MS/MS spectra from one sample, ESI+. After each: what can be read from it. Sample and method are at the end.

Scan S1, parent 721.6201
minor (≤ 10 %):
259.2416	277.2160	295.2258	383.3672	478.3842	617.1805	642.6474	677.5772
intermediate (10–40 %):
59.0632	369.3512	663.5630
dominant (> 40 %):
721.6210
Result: Composition C47H81N2O3+; not identified further. This ion alone may not settle the call. Estimated probability 0.92. Retention 9.6 min.
Peak formulas, by exact mass: 721.6210: C47H81N2O3+ (precursor); 383.3672: C28H47+; 369.3512: C27H45+; 295.2258: C18H31O3+; 277.2160: C18H29O2+

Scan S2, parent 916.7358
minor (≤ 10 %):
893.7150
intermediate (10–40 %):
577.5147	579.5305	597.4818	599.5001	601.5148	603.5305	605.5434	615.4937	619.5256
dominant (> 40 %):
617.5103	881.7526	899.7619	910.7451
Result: Tentative composition C59H98NO6+. Retention 9.7 min.
Peak formulas, by exact mass: 619.5256: C39H71O5+; 617.5103: C39H69O5+; 615.4937: C39H67O5+; 603.5305: C39H71O4+; 601.5148: C39H69O4+; 599.5001: C39H67O4+; 579.5305: C37H71O4+; 577.5147: C37H69O4+

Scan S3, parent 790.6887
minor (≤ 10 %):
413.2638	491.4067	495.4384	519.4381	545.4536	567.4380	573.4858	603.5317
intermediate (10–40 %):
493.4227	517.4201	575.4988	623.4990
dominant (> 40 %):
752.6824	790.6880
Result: [M+NH4]+ of TG 46:3, C49H88O6 (rule-based lipid annotation). Sum composition; the individual chains are not resolved. Retention 9.7 min.
Peak formulas, by exact mass: 790.6880: C49H92NO6+ (precursor); 603.5317: C39H71O4+; 575.4988: C37H67O4+; 573.4858: C37H65O4+; 545.4536: C35H61O4+; 519.4381: C33H59O4+; 495.4384: C31H59O4+; 493.4227: C31H57O4+; 491.4067: C31H55O4+

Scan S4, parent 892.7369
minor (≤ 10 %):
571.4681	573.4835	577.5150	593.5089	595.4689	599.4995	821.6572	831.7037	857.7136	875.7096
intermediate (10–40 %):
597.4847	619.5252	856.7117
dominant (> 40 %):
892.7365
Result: Composition C57H98NO6+; not identified further. Estimated probability 0.99. Retention 9.8 min.
Peak formulas, by exact mass: 892.7365: C57H98NO6+ (precursor); 875.7096: C57H95O6+ loss of NH3; 856.7117: C57H94NO4+ loss of 2 H2O; 831.7037: C55H93NO4+•; 619.5252: C39H71O5+; 599.4995: C39H67O4+; 597.4847: C39H65O4+; 595.4689: C39H63O4+; 593.5089: C37H69O5+; 577.5150: C37H69O4+; 573.4835: C37H65O4+; 571.4681: C37H63O4+

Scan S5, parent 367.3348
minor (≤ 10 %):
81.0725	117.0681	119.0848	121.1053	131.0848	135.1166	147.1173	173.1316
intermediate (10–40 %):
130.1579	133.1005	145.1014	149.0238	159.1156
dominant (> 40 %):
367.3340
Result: Composition C27H43+; not identified further. Likely class: Steroids and steroid derivatives. Estimated probability 0.97. Retention 9.8 min.
Peak formulas, by exact mass: 367.3340: C27H43+ (precursor); 173.1316: C13H17+; 159.1156: C12H15+; 147.1173: C11H15+; 145.1014: C11H13+; 135.1166: C10H15+; 133.1005: C10H13+; 131.0848: C10H11+; 119.0848: C9H11+
Possible structures for C27H42 [M+H]+ (probability): CC(C)=CCCC(C)C1CCC2C3CC=C4C=CCCC4(C)C3CCC12C (0.10); CC(C)CCCC(C)C1CCC2C3C=CC4=CC=CCC4(C)C3CCC12C (0.06); not listed (0.84)

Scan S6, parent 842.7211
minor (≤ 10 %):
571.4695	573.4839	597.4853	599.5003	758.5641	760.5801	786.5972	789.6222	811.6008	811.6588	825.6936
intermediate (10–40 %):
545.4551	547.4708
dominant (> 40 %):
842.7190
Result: triacylglycerol; TG 50:5; C53H92O6; [M+NH4]+. Retention 9.8 min.
Peak formulas, by exact mass: 842.7190: C53H96NO6+ (precursor); 825.6936: C53H93O6+ loss of NH3; 599.5003: C39H67O4+; 597.4853: C39H65O4+; 573.4839: C37H65O4+; 571.4695: C37H63O4+; 547.4708: C35H63O4+; 545.4551: C35H61O4+

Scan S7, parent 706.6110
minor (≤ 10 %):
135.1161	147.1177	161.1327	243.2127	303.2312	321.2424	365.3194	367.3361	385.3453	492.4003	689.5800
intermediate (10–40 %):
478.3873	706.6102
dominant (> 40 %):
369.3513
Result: Lipid CE 20:4;O (C47H76O3, [M+NH4]+); chains and positions are not fixed. Estimated probability 0.93. Retention 9.8 min.
Peak formulas, by exact mass: 706.6102: C47H80NO3+ (precursor); 369.3513: C27H45+; 367.3361: C27H43+; 365.3194: C27H41+; 321.2424: C20H33O3+; 303.2312: C20H31O2+; 161.1327: C12H17+

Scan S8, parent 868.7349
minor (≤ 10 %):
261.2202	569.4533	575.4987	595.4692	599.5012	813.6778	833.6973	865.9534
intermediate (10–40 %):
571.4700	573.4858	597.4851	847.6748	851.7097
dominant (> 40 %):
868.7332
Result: [M+NH4]+ of TG 52:6, C55H94O6 (rule-based lipid annotation). Only the total of carbons and double bonds is known. Retention 9.8 min.
Peak formulas, by exact mass: 868.7332: C55H98NO6+ (precursor); 851.7097: C55H95O6+ loss of NH3; 833.6973: C55H93O5+ loss of H2O + NH3; 813.6778: C51H91NO6+•; 599.5012: C39H67O4+; 597.4851: C39H65O4+; 595.4692: C39H63O4+; 575.4987: C37H67O4+; 573.4858: C37H65O4+; 571.4700: C37H63O4+; 569.4533: C37H61O4+; 261.2202: C18H29O+

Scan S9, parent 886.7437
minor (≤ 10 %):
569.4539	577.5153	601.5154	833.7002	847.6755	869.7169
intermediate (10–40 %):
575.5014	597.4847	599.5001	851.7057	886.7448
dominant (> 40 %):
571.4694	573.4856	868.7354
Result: Composition C55H100NO7+; not identified further. Likely class: Glycerolipids. Estimated probability 0.99. Retention 9.8 min.
Peak formulas, by exact mass: 886.7448: C55H100NO7+ (precursor); 869.7169: C55H97O7+ loss of NH3; 868.7354: C55H98NO6+ loss of H2O; 851.7057: C55H95O6+ loss of H2O + NH3; 599.5001: C39H67O4+; 597.4847: C39H65O4+; 577.5153: C37H69O4+; 575.5014: C37H67O4+; 573.4856: C37H65O4+; 571.4694: C37H63O4+

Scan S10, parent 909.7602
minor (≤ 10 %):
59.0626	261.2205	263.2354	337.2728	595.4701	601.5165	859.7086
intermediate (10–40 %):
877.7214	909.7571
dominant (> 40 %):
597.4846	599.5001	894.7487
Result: Composition C57H101N2O6+; not identified further. This ion alone may not settle the call. Estimated probability 0.95. Retention 9.9 min.

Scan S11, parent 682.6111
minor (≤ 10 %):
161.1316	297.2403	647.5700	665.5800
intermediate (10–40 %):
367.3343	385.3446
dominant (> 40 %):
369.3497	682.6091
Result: Lipid CE 18:2;O (C45H76O3, [M+NH4]+); chains and positions are not fixed. Estimated probability 0.94. Retention 9.9 min.
Peak formulas, by exact mass: 682.6091: C45H80NO3+ (precursor); 385.3446: C27H45O+; 369.3497: C27H45+; 367.3343: C27H43+; 297.2403: C18H33O3+

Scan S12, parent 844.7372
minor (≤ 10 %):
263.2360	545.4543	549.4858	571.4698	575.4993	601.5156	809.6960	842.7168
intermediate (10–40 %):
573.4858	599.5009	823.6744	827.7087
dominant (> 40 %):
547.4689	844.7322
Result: [M+NH4]+ of TG 50:4, C53H94O6 (rule-based lipid annotation). Retention 10.0 min.
Peak formulas, by exact mass: 844.7322: C53H98NO6+ (precursor); 827.7087: C53H95O6+ loss of NH3; 601.5156: C39H69O4+; 599.5009: C39H67O4+; 573.4858: C37H65O4+; 549.4858: C35H65O4+; 547.4689: C35H63O4+; 545.4543: C35H61O4+

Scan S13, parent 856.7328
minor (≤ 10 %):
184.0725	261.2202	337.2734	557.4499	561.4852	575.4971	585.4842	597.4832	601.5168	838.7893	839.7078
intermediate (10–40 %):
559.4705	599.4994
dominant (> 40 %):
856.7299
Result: Lipid: TG 51:5 (C54H94O6, [M+NH4]+). Retention 10.0 min.
Peak formulas, by exact mass: 856.7299: C54H98NO6+ (precursor); 839.7078: C54H95O6+ loss of NH3; 601.5168: C39H69O4+; 599.4994: C39H67O4+; 597.4832: C39H65O4+; 585.4842: C38H65O4+; 561.4852: C36H65O4+; 559.4705: C36H63O4+; 337.2734: C21H37O3+; 261.2202: C18H29O+

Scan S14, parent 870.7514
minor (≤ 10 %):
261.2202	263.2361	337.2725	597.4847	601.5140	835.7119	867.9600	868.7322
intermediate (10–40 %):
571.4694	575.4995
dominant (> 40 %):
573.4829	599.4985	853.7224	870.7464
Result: Level 3: TG 52:5 | C55H96O6 | [M+NH4]+. Sum composition; the individual chains are not resolved. Retention 10.0 min.
Peak formulas, by exact mass: 870.7464: C55H100NO6+ (precursor); 853.7224: C55H97O6+ loss of NH3; 835.7119: C55H95O5+ loss of H2O + NH3; 601.5140: C39H69O4+; 599.4985: C39H67O4+; 597.4847: C39H65O4+; 575.4995: C37H67O4+; 573.4829: C37H65O4+; 571.4694: C37H63O4+

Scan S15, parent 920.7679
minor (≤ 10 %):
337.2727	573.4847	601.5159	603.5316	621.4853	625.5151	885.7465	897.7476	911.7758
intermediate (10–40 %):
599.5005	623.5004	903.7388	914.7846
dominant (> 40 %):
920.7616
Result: triacylglycerol; TG 56:8; C59H98O6; [M+NH4]+. Retention 10.1 min.
Peak formulas, by exact mass: 920.7616: C59H102NO6+ (precursor); 903.7388: C59H99O6+ loss of NH3; 625.5151: C41H69O4+; 623.5004: C41H67O4+; 621.4853: C41H65O4+; 603.5316: C39H71O4+; 601.5159: C39H69O4+; 599.5005: C39H67O4+; 573.4847: C37H65O4+; 337.2727: C21H37O3+

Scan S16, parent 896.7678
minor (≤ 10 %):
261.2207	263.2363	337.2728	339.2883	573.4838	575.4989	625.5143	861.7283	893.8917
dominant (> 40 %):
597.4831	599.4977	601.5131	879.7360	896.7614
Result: Level 3: TG 54:6 | C57H98O6 | [M+NH4]+. Retention 10.1 min.
Peak formulas, by exact mass: 896.7614: C57H102NO6+ (precursor); 879.7360: C57H99O6+ loss of NH3; 861.7283: C57H97O5+ loss of H2O + NH3; 597.4831: C39H65O4+; 337.2728: C21H37O3+; 263.2363: C18H31O+; 261.2207: C18H29O+

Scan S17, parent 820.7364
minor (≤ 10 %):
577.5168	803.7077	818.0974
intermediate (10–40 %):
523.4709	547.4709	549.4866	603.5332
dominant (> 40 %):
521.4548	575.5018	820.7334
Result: Lipid: TG 48:2 (C51H94O6, [M+NH4]+). Retention 10.1 min.
Peak formulas, by exact mass: 820.7334: C51H98NO6+ (precursor); 803.7077: C51H95O6+ loss of NH3; 603.5332: C39H71O4+; 577.5168: C37H69O4+; 575.5018: C37H67O4+; 549.4866: C35H65O4+; 547.4709: C35H63O4+; 523.4709: C33H63O4+; 521.4548: C33H61O4+

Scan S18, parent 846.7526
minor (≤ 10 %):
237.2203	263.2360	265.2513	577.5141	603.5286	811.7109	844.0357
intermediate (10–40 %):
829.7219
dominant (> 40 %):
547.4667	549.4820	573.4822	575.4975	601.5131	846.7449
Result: [M+NH4]+ of TG 50:3, C53H96O6 (rule-based lipid annotation). Retention 10.2 min.
Peak formulas, by exact mass: 846.7449: C53H100NO6+ (precursor); 829.7219: C53H97O6+ loss of NH3; 811.7109: C53H95O5+ loss of H2O + NH3; 263.2360: C18H31O+

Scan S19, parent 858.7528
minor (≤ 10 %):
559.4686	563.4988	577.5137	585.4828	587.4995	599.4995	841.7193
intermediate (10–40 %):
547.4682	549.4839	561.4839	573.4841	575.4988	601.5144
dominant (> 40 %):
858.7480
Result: Composition C54H100NO6+; not identified further. Estimated probability 0.99. Retention 10.2 min.
Peak formulas, by exact mass: 858.7480: C54H100NO6+ (precursor); 601.5144: C39H69O4+; 599.4995: C39H67O4+; 587.4995: C38H67O4+; 585.4828: C38H65O4+; 575.4988: C37H67O4+; 573.4841: C37H65O4+; 563.4988: C36H67O4+; 561.4839: C36H65O4+; 559.4686: C36H63O4+; 549.4839: C35H65O4+; 547.4682: C35H63O4+

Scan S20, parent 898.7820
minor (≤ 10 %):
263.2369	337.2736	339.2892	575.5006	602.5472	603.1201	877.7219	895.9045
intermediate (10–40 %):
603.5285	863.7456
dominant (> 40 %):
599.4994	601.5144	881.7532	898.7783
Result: triacylglycerol; TG 54:5; C57H100O6; [M+NH4]+. Only the total of carbons and double bonds is known. Retention 10.3 min.
Peak formulas, by exact mass: 898.7783: C57H104NO6+ (precursor); 881.7532: C57H101O6+ loss of NH3; 863.7456: C57H99O5+ loss of H2O + NH3; 601.5144: C39H69O4+; 599.4994: C39H67O4+; 339.2892: C21H39O3+; 337.2736: C21H37O3+; 263.2369: C18H31O+

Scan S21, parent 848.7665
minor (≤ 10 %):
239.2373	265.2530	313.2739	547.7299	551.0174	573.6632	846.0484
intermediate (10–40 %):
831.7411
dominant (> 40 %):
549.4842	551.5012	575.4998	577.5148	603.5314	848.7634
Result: triacylglycerol; TG 50:2; C53H98O6; [M+NH4]+. Retention 10.4 min.
Peak formulas, by exact mass: 848.7634: C53H102NO6+ (precursor); 831.7411: C53H99O6+ loss of NH3; 603.5314: C39H71O4+; 577.5148: C37H69O4+; 575.4998: C37H67O4+; 551.5012: C35H67O4+; 549.4842: C35H65O4+

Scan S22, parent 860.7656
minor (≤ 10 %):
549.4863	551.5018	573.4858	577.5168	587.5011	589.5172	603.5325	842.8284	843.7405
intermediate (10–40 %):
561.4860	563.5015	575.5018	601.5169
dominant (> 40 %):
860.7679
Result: triacylglycerol; TG 51:3; C54H98O6; [M+NH4]+. Only the total of carbons and double bonds is known. Retention 10.4 min.
Peak formulas, by exact mass: 860.7679: C54H102NO6+ (precursor); 843.7405: C54H99O6+ loss of NH3; 603.5325: C39H71O4+; 601.5169: C39H69O4+; 589.5172: C38H69O4+; 587.5011: C38H67O4+; 577.5168: C37H69O4+; 575.5018: C37H67O4+; 573.4858: C37H65O4+; 563.5015: C36H67O4+; 561.4860: C36H65O4+; 551.5018: C35H67O4+; 549.4863: C35H65O4+

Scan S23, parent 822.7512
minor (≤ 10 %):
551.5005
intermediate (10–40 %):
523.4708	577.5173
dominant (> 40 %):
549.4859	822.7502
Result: [M+NH4]+ of TG 48:1, C51H96O6 (rule-based lipid annotation). Retention 10.4 min.
Peak formulas, by exact mass: 822.7502: C51H100NO6+ (precursor); 577.5173: C37H69O4+; 551.5005: C35H67O4+; 549.4859: C35H65O4+; 523.4708: C33H63O4+

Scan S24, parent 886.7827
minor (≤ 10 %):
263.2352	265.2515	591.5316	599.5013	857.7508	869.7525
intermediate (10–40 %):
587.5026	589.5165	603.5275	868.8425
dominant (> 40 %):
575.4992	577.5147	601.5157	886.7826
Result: Level 3: TG 53:4 | C56H100O6 | [M+NH4]+. Retention 10.4 min.
Peak formulas, by exact mass: 886.7826: C56H104NO6+ (precursor); 869.7525: C56H101O6+ loss of NH3; 601.5157: C39H69O4+; 599.5013: C39H67O4+; 589.5165: C38H69O4+; 587.5026: C38H67O4+; 577.5147: C37H69O4+; 575.4992: C37H67O4+

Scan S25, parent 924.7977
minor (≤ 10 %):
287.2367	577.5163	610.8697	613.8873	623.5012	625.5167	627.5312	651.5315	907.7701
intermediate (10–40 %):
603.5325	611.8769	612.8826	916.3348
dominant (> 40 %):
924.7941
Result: Level 3: TG 56:6 | C59H102O6 | [M+NH4]+. Retention 10.5 min.
Peak formulas, by exact mass: 924.7941: C59H106NO6+ (precursor); 907.7701: C59H103O6+ loss of NH3; 651.5315: C43H71O4+; 627.5312: C41H71O4+; 625.5167: C41H69O4+; 623.5012: C41H67O4+; 603.5325: C39H71O4+; 577.5163: C37H69O4+; 287.2367: C20H31O+

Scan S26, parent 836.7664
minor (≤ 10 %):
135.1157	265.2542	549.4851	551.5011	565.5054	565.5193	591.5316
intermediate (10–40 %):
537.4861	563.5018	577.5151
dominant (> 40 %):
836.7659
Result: triacylglycerol; TG 49:1; C52H98O6; [M+NH4]+. Retention 10.5 min.
Peak formulas, by exact mass: 836.7659: C52H102NO6+ (precursor); 591.5316: C38H71O4+; 577.5151: C37H69O4+; 565.5193: C36H69O4+; 563.5018: C36H67O4+; 551.5011: C35H67O4+; 549.4851: C35H65O4+; 537.4861: C34H65O4+

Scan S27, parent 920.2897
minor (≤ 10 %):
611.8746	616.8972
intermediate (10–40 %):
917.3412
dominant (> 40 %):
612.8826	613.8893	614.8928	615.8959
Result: Unknown. Retention 10.5 min.

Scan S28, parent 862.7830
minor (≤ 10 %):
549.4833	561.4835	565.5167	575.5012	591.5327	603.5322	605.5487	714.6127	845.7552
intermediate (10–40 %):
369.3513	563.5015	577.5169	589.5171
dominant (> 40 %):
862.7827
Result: triacylglycerol; TG 51:2; C54H100O6; [M+NH4]+. Retention 10.6 min.
Peak formulas, by exact mass: 862.7827: C54H104NO6+ (precursor); 603.5322: C39H71O4+; 591.5327: C38H71O4+; 589.5171: C38H69O4+; 577.5169: C37H69O4+; 575.5012: C37H67O4+; 565.5167: C36H69O4+; 563.5015: C36H67O4+; 369.3513: C27H45+

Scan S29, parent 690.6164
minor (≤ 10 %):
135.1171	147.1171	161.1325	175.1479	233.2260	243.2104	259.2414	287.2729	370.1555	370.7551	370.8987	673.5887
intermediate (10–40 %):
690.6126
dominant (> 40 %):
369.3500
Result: Fragments are those of a cholesteryl ester. Mass fits CE 20:4, C47H76O2, as [M+NH4]+. Retention 10.6 min.
Peak formulas, by exact mass: 690.6126: C47H80NO2+ (precursor); 673.5887: C47H77O2+ loss of NH3; 369.3500: C27H45+; 287.2729: C21H35+; 259.2414: C19H31+; 243.2104: C18H27+; 233.2260: C17H29+; 175.1479: C13H19+; 161.1325: C12H17+; 147.1171: C11H15+; 135.1171: C10H15+

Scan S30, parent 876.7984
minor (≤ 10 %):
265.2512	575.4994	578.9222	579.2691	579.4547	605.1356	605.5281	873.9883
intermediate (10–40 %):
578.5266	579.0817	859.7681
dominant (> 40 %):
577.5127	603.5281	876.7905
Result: [M+NH4]+ of TG 52:2, C55H102O6 (rule-based lipid annotation). Retention 10.6 min.
Peak formulas, by exact mass: 876.7905: C55H106NO6+ (precursor); 859.7681: C55H103O6+ loss of NH3; 575.4994: C37H67O4+; 265.2512: C18H33O+

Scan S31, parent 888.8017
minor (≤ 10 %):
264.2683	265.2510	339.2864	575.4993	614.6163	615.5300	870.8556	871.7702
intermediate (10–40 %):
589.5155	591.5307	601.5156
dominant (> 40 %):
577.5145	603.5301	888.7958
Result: Level 3: TG 53:3 | C56H102O6 | [M+NH4]+. Sum composition; the individual chains are not resolved. Retention 10.6 min.
Peak formulas, by exact mass: 888.7958: C56H106NO6+ (precursor); 871.7702: C56H103O6+ loss of NH3; 615.5300: C40H71O4+; 603.5301: C39H71O4+; 601.5156: C39H69O4+; 591.5307: C38H71O4+; 589.5155: C38H69O4+; 577.5145: C37H69O4+; 575.4993: C37H67O4+; 265.2510: C18H33O+

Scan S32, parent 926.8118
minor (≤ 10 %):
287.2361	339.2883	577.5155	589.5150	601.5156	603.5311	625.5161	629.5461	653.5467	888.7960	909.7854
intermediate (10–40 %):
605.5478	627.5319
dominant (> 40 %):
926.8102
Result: Composition C59H108NO6+; not identified further. Likely class: Glycerolipids. Estimated probability 0.99. Retention 10.6 min.
Peak formulas, by exact mass: 926.8102: C59H108NO6+ (precursor); 909.7854: C59H105O6+ loss of NH3; 888.7960: C56H106NO6+ loss of C3H2; 653.5467: C43H73O4+; 629.5461: C41H73O4+; 627.5319: C41H71O4+; 625.5161: C41H69O4+; 605.5478: C39H73O4+; 603.5311: C39H71O4+; 601.5156: C39H69O4+; 589.5150: C38H69O4+; 577.5155: C37H69O4+; 339.2883: C21H39O3+; 287.2361: C20H31O+

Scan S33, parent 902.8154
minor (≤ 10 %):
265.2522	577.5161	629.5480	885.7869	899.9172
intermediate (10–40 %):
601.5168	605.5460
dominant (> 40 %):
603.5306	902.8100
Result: Level 3: TG 54:3 | C57H104O6 | [M+NH4]+. Retention 10.7 min.
Peak formulas, by exact mass: 902.8100: C57H108NO6+ (precursor); 885.7869: C57H105O6+ loss of NH3; 629.5480: C41H73O4+; 605.5460: C39H73O4+; 603.5306: C39H71O4+; 601.5168: C39H69O4+

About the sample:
Organism or sample type: Homo sapiens
Sample: material: plasma
Project: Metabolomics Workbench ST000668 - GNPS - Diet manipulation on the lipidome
